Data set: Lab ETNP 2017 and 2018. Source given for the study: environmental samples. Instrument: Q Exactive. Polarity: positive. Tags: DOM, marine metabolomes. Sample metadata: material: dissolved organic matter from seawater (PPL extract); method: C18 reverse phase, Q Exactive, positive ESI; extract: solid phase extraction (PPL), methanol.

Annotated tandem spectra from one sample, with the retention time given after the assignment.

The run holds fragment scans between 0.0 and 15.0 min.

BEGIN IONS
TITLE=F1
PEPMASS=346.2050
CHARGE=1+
93.0699 4
110.0602 30 C6H8NO+
128.0707 21 C6H10NO2+
129.0549 4 C6H9O3+
135.0805 5 C9H11O+
135.1169 5 C10H15+
136.0837 5
158.0636 28 C7H12NOS+ loss of C10H20O3
159.0476 8 C7H11O2S+ loss of C10H21NO2
176.0742 100 C7H14NO2S+ loss of C10H18O2
194.0848 63 C7H16NO3S+ loss of C10H16O
298.2017 39 C16H28NO4+ loss of CH4S
328.1947 23 C17H30NO3S+ loss of H2O
346.2055 46 C17H32NO4S+ precursor
END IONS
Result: Tentative composition C17H32NO4S+. Estimated probability 0.87. Retention 8.15 min.

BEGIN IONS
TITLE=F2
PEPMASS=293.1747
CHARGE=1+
93.0699 28 C7H9+
99.0440 44
107.0856 31 C8H11+ loss of C9H14O4
109.1014 27 C8H13+ loss of C9H12O4
119.0855 32 C9H11+ loss of C8H14O4
121.1012 26
133.1012 78
145.1012 29
159.1170 100 C12H15+ loss of C5H10O4
167.0703 24
233.1540 28 C15H21O2+ loss of C2H4O2
247.1690 25 C16H23O2+ loss of CH2O2
275.1645 42 C17H23O3+ loss of H2O
293.1745 58 C17H25O4+ precursor
END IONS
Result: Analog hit: Burrodin | C=C1C(=O)OC2CC(C)C3C(O)CC(=O)C3(C)CC12 | [M+H]+ | delta +28.0313 | +C2H4. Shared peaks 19, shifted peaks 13. That gives C17H24O4 ([M+H]+). The scaffold is a hypothesis. Retention 8.75 min.

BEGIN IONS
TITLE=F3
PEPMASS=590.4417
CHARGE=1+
81.0338 9 C5H5O+
81.0701 12 C6H9+
93.0699 11 C7H9+
95.0855 23 C7H11+
105.0701 9 C8H9+
121.1012 15
123.0804 10 C8H11O+
139.1116 9 C9H15O+
200.1647 39 C11H22NO2+
230.1753 19 C12H24NO3+
274.2015 57 C14H28NO4+
554.4212 33 C35H56NO4+ loss of 2 H2O
572.4321 15 C35H58NO5+ loss of H2O
590.4421 100 C35H60NO6+ precursor
END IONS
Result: The ion is C35H60NO6+. Estimated probability 0.97. Retention 8.51 min.

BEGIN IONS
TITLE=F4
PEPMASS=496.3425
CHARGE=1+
107.0855 4 C8H11+
154.1231 6 C9H16NO+
180.1385 8 C11H18NO+
182.1542 74 C11H20NO+
195.1618 13
208.1698 10 C13H22NO+
222.1856 16 C14H24NO+
236.2012 5 C15H26NO+
262.2174 5 C17H28NO+
354.2795 8 C24H36NO+ loss of C7H10O3
368.2953 7 C25H38NO+ loss of C6H8O3
369.3038 11 C25H39NO+•
478.3336 7 C31H44NO3+ loss of H2O
496.3429 100 C31H46NO4+ precursor
END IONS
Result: The ion is C31H46NO4+. Estimated probability 0.91. Retention 8.12 min.

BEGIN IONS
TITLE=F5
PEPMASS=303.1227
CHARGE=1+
107.0856 23 C8H11+ loss of C9H8O5
119.0855 20 C9H11+ loss of C8H8O5
121.0648 24 C8H9O+ loss of C9H10O4
165.0911 38 C10H13O2+ loss of C7H6O3
177.0548 22 C10H9O3+ loss of C7H10O2
187.0755 56 C12H11O2+ loss of C5H8O3
193.0860 21 C11H13O3+ loss of C6H6O2
239.1069 44 C16H15O2+ loss of CH2O2 + H2O
257.1174 23 C16H17O3+ loss of CH2O2
257.1900 24
267.1018 86 C17H15O3+ loss of 2 H2O
285.1125 43 C17H17O4+ loss of H2O
285.1850 40
303.1230 100 C17H19O5+ precursor
END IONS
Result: The ion is C17H19O5+. Estimated probability 1.00. Retention 9.45 min.

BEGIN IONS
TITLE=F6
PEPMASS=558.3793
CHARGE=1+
93.0700 4 C7H9+
95.0494 4 C6H7O+
105.0700 5 C8H9+
107.0856 4 C8H11+
119.0854 5 C9H11+
120.0809 66 C8H10N+
121.1012 4
135.0799 4 C9H11O+
136.0755 11 C8H10NO+
138.0915 14 C8H12NO+
163.0761 4 C10H11O2+
223.0643 5
540.3704 19 C33H50NO5+ loss of H2O
558.3804 100 C33H52NO6+ precursor
END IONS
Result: Tentative composition C33H52NO6+. Estimated probability 0.89. Retention 7.92 min.

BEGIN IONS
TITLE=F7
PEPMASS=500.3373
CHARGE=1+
105.0702 4 C8H9+
107.0858 2 C8H11+
109.0648 2
110.0966 3 C7H12N+
135.0807 2
145.1018 2
147.1173 2 C11H15+
157.1014 2 C12H13+
166.1228 5 C10H16NO+
173.0963 2
216.1749 20 C15H22N+
464.3172 9 C30H42NO3+ loss of 2 H2O
482.3271 50 C30H44NO4+ loss of H2O
500.3380 100 C30H46NO5+ precursor
END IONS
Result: The ion is C30H46NO5+. Estimated probability 1.00. Retention 7.09 min.

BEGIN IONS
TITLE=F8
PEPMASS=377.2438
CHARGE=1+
83.0606 6 C4H7N2+
93.0700 6 C7H9+
107.0856 5 C8H11+
109.0762 6 C6H9N2+
175.1240 6 C11H15N2+
188.0706 6 C11H10NO2+ loss of C10H23NO2
285.1482 6 C18H21O3+ loss of C3H12N2O
313.1425 7
327.2070 17 C20H27N2O2+ loss of CH6O2
331.1535 13
359.1481 10
359.1865 5
359.2327 53 C21H31N2O3+ loss of H2O
377.2435 100 C21H33N2O4+ precursor
END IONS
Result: Likely formula C21H32N2O4 ([M+H]+, ion C21H33N2O4+). Estimated probability 0.87. Retention 6.42 min.

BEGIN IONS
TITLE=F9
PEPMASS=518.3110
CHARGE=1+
80.0497 40 C5H6N+
82.0655 25 C5H8N+
95.0858 8 C7H11+
97.0649 39 C6H9O+
109.0648 7 C7H9O+
121.1014 8
140.0706 20 C7H10NO2+
145.1015 10
149.0963 10 C10H13O+
194.1177 7 C11H16NO2+
422.2698 7 C27H36NO3+ loss of C2H8O4
440.2804 23 C27H38NO4+ loss of C2H6O3
500.3005 71 C29H42NO6+ loss of H2O
518.3123 100 C29H44NO7+ precursor
END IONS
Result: The ion is C29H44NO7+. Estimated probability 0.98. Retention 9.48 min.

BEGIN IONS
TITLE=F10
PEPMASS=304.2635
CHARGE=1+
81.0700 3 C6H9+
86.0602 8 C4H8NO+
93.0699 3 C7H9+
95.0855 2 C7H11+
107.0856 3 C8H11+ loss of C12H23NO
109.0647 2 C7H9O+ loss of C13H25N
114.0916 5 C6H12NO+ loss of C14H22
124.1122 12 C8H14N+ loss of C12H20O
138.1278 17 C9H16N+ loss of C11H18O
164.1436 2 C11H18N+ loss of C9H16O
276.2681 2 C19H34N+ loss of CO
286.1844 2
286.2536 2 C20H32N+ loss of H2O
304.2637 100 C20H34NO+ precursor
END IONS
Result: Likely formula C20H33NO ([M+H]+, ion C20H34NO+). Estimated probability 0.80. Retention 9.00 min.

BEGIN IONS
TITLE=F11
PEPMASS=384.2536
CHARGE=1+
144.0808 2 C10H10N+
187.1355 2
200.1435 16 C14H18N+ loss of C10H16O3
212.1432 2 C15H18N+ loss of C9H16O3
214.1592 8 C15H20N+ loss of C9H14O3
215.1672 36 C15H21N+•
270.2221 3 C19H28N+ loss of C5H6O3
285.1485 2 C18H21O3+ loss of C6H13N
303.1595 3
321.1700 3
331.1540 4
349.1646 6
367.1750 3
384.2534 100 C24H34NO3+ precursor
END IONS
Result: The ion is C24H34NO3+. Estimated probability 0.91. Retention 6.41 min.

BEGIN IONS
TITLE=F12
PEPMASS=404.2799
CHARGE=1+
84.0810 12 C5H10N+
93.0701 7 C7H9+
107.0858 5 C8H11+
119.0860 4 C9H11+
121.1015 4
166.1231 14 C10H16NO+
214.1594 40 C15H20N+ loss of C9H18O4
215.1075 19 C14H15O2+ loss of C10H23NO2
366.2800 4
368.2597 26 C24H34NO2+ loss of 2 H2O
386.2034 4
386.2701 99 C24H36NO3+ loss of H2O
387.1805 5
404.2784 100 C24H38NO4+ precursor
END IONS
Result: Likely formula C24H37NO4 ([M+H]+, ion C24H38NO4+). Estimated probability 0.94. Retention 7.63 min.

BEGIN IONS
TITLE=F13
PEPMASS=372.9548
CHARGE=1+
81.0701 4 C6H9+
95.0857 5 C7H11+
105.0699 5 C8H9+
107.0858 6 C8H11+
109.1012 4 C8H13+
119.0856 5 C9H11+
145.1014 5
157.1013 5 C12H13+
161.0959 4 C11H13O+
183.1172 4
220.9836 51 C10H8BrN+•
299.9021 100 C10H8Br2N+ loss of C3H7NO
355.1898 9
372.9554 9 C13H15Br2N2O+ precursor
END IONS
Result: Likely formula C13H14Br2N2O ([M+H]+, ion C13H15Br2N2O+). Class: Indoles and derivatives. Estimated probability 0.97. Retention 8.99 min.
